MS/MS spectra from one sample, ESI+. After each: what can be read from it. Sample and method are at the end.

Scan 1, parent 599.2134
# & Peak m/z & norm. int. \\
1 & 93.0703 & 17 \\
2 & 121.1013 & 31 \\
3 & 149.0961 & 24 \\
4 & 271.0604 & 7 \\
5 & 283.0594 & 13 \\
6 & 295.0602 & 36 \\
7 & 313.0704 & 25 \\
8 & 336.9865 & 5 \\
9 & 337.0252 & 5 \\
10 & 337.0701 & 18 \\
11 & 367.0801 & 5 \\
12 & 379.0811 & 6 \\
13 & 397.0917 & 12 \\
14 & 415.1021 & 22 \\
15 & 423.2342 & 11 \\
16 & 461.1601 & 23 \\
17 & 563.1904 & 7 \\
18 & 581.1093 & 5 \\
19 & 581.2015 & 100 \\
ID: Ion C31H35O12+, likely [M+H]+ of C31H34O12; structure open. Class: Flavonoids. Estimated probability 0.97. It comes off at 5.7 min.
Fragment ions: 581.2015: C31H33O11+ loss of H2O; 563.1904: C31H31O10+ loss of 2 H2O; 461.1601: C27H25O7+; 415.1021: C21H19O9+; 397.0917: C21H17O8+; 379.0811: C21H15O7+; 367.0801: C20H15O7+; 337.0701: C19H13O6+; 313.0704: C17H13O6+; 295.0602: C17H11O5+; 283.0594: C16H11O5+; 271.0604: C15H11O5+; 149.0961: C10H13O+; 121.1013: C9H13+; 93.0703: C7H9+

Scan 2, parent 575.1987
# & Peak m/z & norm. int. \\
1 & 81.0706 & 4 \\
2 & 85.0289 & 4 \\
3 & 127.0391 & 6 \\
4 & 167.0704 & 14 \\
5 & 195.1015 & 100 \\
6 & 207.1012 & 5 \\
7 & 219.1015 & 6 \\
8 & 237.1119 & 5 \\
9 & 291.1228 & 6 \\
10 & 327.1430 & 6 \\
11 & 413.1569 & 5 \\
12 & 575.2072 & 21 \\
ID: Unknown. It comes off at 5.7 min.

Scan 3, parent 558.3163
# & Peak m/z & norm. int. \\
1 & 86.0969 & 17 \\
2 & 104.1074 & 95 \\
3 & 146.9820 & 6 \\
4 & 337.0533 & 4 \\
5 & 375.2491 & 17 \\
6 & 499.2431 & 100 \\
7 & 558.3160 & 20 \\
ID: Ion C26H50NNaO8P+, likely [M+Na]+ of C26H50NO8P; structure open. Class: Glycerophospholipids. Estimated probability 0.97. It comes off at 6.9 min.
Fragment ions: 558.3160: C26H50NNaO8P+ precursor; 499.2431: C23H41NaO8P+ loss of C3H9N; 146.9820: C2H5NaO4P+; 104.1074: C5H14NO+; 86.0969: C5H12N+

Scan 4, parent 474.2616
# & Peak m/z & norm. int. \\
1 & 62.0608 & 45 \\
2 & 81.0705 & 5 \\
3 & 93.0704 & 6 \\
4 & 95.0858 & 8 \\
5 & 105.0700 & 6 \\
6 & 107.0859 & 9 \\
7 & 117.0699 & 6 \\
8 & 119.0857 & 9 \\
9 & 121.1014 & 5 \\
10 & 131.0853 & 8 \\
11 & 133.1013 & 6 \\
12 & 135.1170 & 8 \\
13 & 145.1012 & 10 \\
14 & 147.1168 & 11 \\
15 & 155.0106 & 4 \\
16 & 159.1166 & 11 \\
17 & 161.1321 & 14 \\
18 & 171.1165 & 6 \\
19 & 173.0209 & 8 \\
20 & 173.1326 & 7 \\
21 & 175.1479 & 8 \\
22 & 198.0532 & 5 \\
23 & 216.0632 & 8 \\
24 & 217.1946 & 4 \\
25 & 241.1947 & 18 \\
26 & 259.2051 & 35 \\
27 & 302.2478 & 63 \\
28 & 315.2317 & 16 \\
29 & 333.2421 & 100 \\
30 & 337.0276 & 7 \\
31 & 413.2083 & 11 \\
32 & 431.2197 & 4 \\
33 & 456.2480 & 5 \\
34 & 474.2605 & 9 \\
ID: Lipid: LPE 18:4 (C23H40NO7P, [M+H]+). It comes off at 6.5 min.
Fragment ions: 474.2605: C23H41NO7P+ precursor; 431.2197: C21H36O7P+ loss of C2H5N; 413.2083: C21H34O6P+ loss of C2H7NO; 333.2421: C21H33O3+; 315.2317: C21H31O2+; 302.2478: C20H32NO+; 259.2051: C18H27O+; 241.1947: C18H25+; 217.1946: C16H25+; 216.0632: C5H15NO6P+; 198.0532: C5H13NO5P+; 175.1479: C13H19+; 173.1326: C13H17+; 173.0209: C3H10O6P+; 171.1165: C13H15+; 161.1321: C12H17+; 159.1166: C12H15+; 155.0106: C3H8O5P+; 147.1168: C11H15+; 145.1012: C11H13+; 135.1170: C10H15+; 133.1013: C10H13+; 131.0853: C10H11+; 121.1014: C9H13+; 119.0857: C9H11+; 117.0699: C9H9+; 107.0859: C8H11+; 105.0700: C8H9+; 95.0858: C7H11+; 93.0704: C7H9+; 81.0705: C6H9+; 62.0608: C2H8NO+

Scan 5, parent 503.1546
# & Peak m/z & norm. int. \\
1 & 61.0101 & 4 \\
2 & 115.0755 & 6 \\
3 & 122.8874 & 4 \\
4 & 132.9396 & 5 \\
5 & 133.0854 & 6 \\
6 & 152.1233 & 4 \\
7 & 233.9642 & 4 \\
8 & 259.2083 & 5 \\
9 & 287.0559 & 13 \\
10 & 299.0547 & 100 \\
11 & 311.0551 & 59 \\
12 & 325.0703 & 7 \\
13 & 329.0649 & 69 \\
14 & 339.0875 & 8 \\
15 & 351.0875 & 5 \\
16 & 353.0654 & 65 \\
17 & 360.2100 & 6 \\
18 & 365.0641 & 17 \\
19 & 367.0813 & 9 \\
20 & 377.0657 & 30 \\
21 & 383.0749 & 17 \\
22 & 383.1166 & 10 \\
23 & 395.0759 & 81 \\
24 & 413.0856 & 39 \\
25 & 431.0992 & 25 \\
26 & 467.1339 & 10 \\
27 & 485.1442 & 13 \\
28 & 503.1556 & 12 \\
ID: Composition C25H27O11+; not identified further. Estimated probability 0.98. It comes off at 6.8 min.
Fragment ions: 503.1556: C25H27O11+ precursor; 485.1442: C25H25O10+ loss of H2O; 467.1339: C25H23O9+ loss of 2 H2O; 431.0992: C21H19O10+ loss of C4H8O; 413.0856: C21H17O9+ loss of C4H10O2; 367.0813: C20H15O7+; 353.0654: C19H13O7+; 351.0875: C20H15O6+; 339.0875: C19H15O6+; 329.0649: C17H13O7+; 325.0703: C18H13O6+; 311.0551: C17H11O6+; 299.0547: C16H11O6+; 287.0559: C15H11O6+; 133.0854: C6H13O3+; 115.0755: C6H11O2+

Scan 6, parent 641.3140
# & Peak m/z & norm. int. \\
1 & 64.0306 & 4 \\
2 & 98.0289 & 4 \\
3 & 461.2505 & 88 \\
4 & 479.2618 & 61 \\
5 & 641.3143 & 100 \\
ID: Composition C30H50NaO13+; not identified further. Estimated probability 0.91. It comes off at 6.7 min.
Fragment ions: 641.3143: C30H50NaO13+ precursor; 479.2618: C24H40NaO8+; 461.2505: C24H38NaO7+

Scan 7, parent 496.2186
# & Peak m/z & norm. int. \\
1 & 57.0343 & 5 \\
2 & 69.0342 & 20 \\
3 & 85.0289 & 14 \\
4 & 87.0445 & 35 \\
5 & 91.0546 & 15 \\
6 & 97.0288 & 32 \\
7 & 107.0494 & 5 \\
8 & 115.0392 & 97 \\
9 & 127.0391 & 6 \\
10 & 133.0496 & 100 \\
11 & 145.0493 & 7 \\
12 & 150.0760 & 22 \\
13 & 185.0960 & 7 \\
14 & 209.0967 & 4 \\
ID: Composition C24H34NO10+; not identified further. Class: Benzene and substituted derivatives. Estimated probability 0.95. It comes off at 5.5 min.
Fragment ions: 209.0967: C15H13O+; 185.0960: C13H13O+; 150.0760: C5H12NO4+; 145.0493: C6H9O4+; 133.0496: C5H9O4+; 127.0391: C6H7O3+; 115.0392: C5H7O3+; 107.0494: C7H7O+; 97.0288: C5H5O2+; 91.0546: C7H7+; 87.0445: C4H7O2+; 85.0289: C4H5O2+; 69.0342: C4H5O+; 57.0343: C3H5O+

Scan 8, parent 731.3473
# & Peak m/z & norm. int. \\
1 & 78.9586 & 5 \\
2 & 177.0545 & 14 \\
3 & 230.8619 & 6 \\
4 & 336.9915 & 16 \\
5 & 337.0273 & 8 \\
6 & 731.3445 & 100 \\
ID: Unassigned. It comes off at 5.8 min.

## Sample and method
Organism: Gleditsia triacanthos
MS platform: Orbitrap Fusion
Sample: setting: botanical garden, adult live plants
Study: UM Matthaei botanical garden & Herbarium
